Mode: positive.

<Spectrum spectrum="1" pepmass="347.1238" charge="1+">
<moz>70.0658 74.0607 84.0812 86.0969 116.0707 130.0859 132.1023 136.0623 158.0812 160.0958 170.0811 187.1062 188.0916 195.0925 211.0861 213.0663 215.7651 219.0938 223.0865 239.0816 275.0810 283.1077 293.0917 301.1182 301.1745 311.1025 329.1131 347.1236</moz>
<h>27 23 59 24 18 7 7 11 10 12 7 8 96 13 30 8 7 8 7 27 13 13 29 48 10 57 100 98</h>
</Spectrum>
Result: Ion C17H19N2O6+; neutral C17H18N2O6, RDBE 10; structure open. It comes off at 2.1 min.

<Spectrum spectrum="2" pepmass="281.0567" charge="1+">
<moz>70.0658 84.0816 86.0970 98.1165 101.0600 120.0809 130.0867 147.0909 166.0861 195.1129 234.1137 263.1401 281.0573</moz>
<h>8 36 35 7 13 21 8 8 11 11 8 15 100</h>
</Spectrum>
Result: The ion is C10H14N2NaO4S+. Another ion of the same compound would help confirm this. It comes off at 1.2 min.

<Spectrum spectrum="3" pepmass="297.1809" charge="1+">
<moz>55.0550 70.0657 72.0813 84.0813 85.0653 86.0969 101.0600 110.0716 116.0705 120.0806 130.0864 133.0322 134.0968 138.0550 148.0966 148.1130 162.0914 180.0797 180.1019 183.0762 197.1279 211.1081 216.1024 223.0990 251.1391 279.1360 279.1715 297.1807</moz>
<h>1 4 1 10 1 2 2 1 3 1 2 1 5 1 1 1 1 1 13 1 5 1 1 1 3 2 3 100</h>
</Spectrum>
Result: The ion is C15H25N2O4+. Another ion of the same compound would help confirm this. It comes off at 2.3 min.

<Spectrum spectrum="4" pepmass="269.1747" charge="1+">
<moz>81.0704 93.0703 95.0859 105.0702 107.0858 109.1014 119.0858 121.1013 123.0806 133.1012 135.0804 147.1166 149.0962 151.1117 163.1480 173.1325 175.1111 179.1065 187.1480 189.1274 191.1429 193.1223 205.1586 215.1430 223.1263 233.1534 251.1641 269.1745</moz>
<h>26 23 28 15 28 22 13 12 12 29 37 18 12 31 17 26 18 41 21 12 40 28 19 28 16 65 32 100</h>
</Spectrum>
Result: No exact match. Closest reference: Dihydroartemisinin, CC1CCC2C(C)C(O)OC3OC4(C)CCC1C32OO4 ([M+H-H2O]+ 267.1591), shifted by +2.0157 (+H2). That gives C15H25O4+. The formula is firmer than the structure. It comes off at 2.3 min.

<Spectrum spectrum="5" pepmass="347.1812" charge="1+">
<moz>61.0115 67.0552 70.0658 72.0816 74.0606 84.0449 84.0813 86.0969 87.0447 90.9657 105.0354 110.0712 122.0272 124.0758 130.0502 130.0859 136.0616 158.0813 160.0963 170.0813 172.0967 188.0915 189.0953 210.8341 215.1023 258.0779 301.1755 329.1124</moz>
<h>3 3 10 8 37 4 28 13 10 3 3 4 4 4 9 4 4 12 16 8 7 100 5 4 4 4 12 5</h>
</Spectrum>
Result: Ion C15H27N2O7+; neutral C15H26N2O7, RDBE 4; structure open. It comes off at 2.1 min.

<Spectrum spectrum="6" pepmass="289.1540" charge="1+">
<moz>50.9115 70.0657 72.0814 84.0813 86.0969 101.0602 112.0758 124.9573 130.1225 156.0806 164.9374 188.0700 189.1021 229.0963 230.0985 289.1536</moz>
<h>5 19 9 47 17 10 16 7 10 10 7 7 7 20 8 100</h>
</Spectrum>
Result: The ion is C16H21N2O3+. It comes off at 2.0 min.

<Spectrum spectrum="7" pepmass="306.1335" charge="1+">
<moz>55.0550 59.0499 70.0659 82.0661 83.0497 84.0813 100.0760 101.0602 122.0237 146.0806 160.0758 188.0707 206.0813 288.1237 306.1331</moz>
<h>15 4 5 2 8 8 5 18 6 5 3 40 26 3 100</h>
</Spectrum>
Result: Best ion formula, uncertain: C16H20NO5+. It comes off at 1.2 min.

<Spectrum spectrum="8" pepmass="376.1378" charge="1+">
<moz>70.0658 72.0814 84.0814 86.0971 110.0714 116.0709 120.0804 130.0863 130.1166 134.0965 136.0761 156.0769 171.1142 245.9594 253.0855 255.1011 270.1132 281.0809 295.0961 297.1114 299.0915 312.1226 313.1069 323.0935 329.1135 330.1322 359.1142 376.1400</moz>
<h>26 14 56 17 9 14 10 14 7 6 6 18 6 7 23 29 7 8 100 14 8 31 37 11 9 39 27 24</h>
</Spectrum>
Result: The ion is C19H22NO7+. It comes off at 2.4 min.

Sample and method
Organism or sample type: Rattus norvegicus
Instrument: Q Exactive
Time: time point 1
Material: feces
Strain: Sprague Dawley
Method: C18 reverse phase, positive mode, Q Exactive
Treatment: control diet
Extract: methanol-water methanol-water (1:1)
Latitude and longitude as deposited: 42.06 N, 87.67 W
Title: ONR Primary - Stool and Plasma
Keywords: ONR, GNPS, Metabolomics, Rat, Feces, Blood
